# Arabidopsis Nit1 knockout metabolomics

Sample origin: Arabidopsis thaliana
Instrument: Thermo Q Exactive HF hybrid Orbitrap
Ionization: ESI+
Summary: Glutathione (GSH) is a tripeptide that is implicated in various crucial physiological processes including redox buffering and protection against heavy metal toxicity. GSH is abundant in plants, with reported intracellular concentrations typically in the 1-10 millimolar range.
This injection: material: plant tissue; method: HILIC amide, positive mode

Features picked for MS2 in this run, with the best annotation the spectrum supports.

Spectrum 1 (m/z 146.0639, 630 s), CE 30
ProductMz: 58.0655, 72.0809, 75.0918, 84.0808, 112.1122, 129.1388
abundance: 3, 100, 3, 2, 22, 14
ann: -, C4H10N+, -, -, -, -
What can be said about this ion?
C6H12NOS+; most likely C6H11NOS as [M+H]+. No structure assigned.
Chance of each structure for C6H11NOS [M+H]+: 2-propan-2-yl-1,3-thiazolidin-4-one, CC(C)C1NC(=O)CS1 (0.12); 6,6-dimethylthiomorpholin-3-one, CC1(C)CNC(=O)CS1 (0.05); 2-propyl-1,3-thiazolidin-4-one, CCCC1NC(=O)CS1 (0.04); something else (0.79)

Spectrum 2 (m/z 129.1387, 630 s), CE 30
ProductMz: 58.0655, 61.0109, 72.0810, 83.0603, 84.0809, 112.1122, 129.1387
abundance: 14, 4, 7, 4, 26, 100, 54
ann: C3H8N+, -, C4H10N+, -, C5H10N+, C7H14N+, C7H17N2+ precursor
What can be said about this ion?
The ion is C7H17N2+. Class: Organonitrogen compounds. May be an in-source fragment.

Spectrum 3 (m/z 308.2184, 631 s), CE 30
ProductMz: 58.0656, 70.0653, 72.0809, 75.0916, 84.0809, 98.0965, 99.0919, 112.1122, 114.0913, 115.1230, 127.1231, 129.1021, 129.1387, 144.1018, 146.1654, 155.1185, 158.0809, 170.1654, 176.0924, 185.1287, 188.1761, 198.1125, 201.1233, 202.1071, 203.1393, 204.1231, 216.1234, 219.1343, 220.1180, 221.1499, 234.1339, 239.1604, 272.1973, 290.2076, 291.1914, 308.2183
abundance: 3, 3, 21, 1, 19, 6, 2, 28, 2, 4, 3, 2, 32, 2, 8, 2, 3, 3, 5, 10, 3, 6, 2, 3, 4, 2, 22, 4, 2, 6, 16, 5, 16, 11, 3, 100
ann: C3H8N+, C4H8N+, C4H10N+, C3H11N2+, C5H10N+, C6H12N+, C5H11N2+, C7H14N+, C6H12NO+, C6H15N2+, C7H15N2+, C6H13N2O+, C7H17N2+, C7H14NO2+, C7H20N3+, C8H15N2O+, C7H12NO3+, C9H20N3+, C7H14NO4+, -, C9H22N3O+, C10H16NO3+, -, -, C9H19N2O3+, C9H18NO4+, C10H18NO4+, C9H19N2O4+, C9H18NO5+, C9H21N2O4+, C10H20NO5+, C9H23N2O5+, C13H26N3O3+, C13H28N3O4+, C13H27N2O5+, C13H30N3O5+ precursor
What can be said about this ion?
C13H30N3O5+; most likely C13H29N3O5 as [M+H]+. No structure assigned. Class: Organooxygen compounds.

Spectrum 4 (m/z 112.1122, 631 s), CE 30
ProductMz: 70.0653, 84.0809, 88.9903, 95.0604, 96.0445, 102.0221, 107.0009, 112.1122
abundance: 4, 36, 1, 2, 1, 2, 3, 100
ann: C4H8N+, C5H10N+, -, -, -, -, -, C7H14N+ precursor
Annotation?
The ion is C7H14N+. May be an in-source fragment.

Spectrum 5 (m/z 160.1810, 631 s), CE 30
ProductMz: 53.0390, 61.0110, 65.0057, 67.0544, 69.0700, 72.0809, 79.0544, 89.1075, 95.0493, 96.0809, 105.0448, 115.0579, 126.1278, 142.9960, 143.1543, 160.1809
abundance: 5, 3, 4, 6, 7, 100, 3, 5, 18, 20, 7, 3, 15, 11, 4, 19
ann: C4H5+, -, -, C5H7+, C5H9+, C4H10N+, -, C4H13N2+, -, -, -, -, -, -, C8H19N2+, C8H22N3+ precursor
Annotation?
The ion is C8H22N3+. Class: Organonitrogen compounds.

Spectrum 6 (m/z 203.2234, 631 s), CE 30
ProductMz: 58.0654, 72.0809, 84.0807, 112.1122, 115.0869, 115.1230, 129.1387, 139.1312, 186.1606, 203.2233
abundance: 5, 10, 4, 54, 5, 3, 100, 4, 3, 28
ann: C3H8N+, C4H10N+, C5H10N+, -, -, -, C7H17N2+ (piece *CCCCNCCCN), -, -, C10H27N4+ precursor
What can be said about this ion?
Neutral formula C10H26N4 ([M+H]+); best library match Spermine, SMILES C(CCCNCCCN)NCCCN. Belongs to Organonitrogen compounds.

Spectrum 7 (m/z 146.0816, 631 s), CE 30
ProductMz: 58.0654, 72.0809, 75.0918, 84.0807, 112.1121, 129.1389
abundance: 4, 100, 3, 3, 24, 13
ann: -, C4H10N+, -, -, -, -
Best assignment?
C6H12NO3+; most likely C6H11NO3 as [M+H]+. No structure assigned. Class: Carboxylic acids and derivatives.

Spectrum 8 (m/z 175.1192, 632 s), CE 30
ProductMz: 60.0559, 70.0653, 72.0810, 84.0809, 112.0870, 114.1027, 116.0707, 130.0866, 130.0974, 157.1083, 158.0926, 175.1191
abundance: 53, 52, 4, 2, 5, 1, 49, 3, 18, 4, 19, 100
ann: -, C4H8N+, C4H10N+, -, C5H10N3+, C5H12N3+, C5H10NO2+ (piece *CCCC(N)C(=O)O), -, C5H12N3O+, C6H13N4O+, C6H12N3O2+, C6H15N4O2+ precursor
What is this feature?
Neutral formula C6H14N4O2 ([M+H]+); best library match Arginine, SMILES NC(N)=NCCCC(N)C(=O)O. Isomers are not excluded. Class: Carboxylic acids and derivatives.

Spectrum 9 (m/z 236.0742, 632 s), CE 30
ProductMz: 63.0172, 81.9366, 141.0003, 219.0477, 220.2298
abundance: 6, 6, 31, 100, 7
ann: -, -, C6H5O2S+, C12H11O2S+, -
What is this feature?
The ion is C12H14NO2S+.

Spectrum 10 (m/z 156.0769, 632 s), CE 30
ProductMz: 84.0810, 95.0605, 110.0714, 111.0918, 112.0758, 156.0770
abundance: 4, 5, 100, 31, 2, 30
ann: C5H10N+, C5H7N2+, C5H8N3+ histidine immonium, -, -, C6H10N3O2+ precursor
Annotation?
[M+H]+ of C6H9N3O2: histidine, NC(Cc1c[nH]cn1)C(=O)O. Class: Carboxylic acids and derivatives.
Chance of each structure for C6H9N3O2 [M+H]+: histidine, NC(Cc1c[nH]cn1)C(=O)O (0.91); something else (0.09)

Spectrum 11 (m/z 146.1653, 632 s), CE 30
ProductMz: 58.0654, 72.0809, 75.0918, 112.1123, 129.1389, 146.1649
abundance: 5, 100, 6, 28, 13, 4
ann: C3H8N+, C4H10N+ (piece *CCCCN), C3H11N2+, -, C7H17N2+, C7H20N3+ precursor
Which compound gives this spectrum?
Putatively spermidine (C7H19N3, [M+H]+): NCCCCNCCCN Isomers are not excluded. Belongs to Organonitrogen compounds.

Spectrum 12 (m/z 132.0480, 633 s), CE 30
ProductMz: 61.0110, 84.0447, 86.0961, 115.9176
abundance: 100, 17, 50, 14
ann: C2H5S+, C4H6NO+, -, -
Which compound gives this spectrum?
C5H10NOS+; most likely C5H9NOS as [M+H]+. No structure assigned.
Chance of each structure for C5H11NO2S [M+H-H2O]+: Methionine, CSCCC(N)C(=O)O (0.12); something else (0.88)
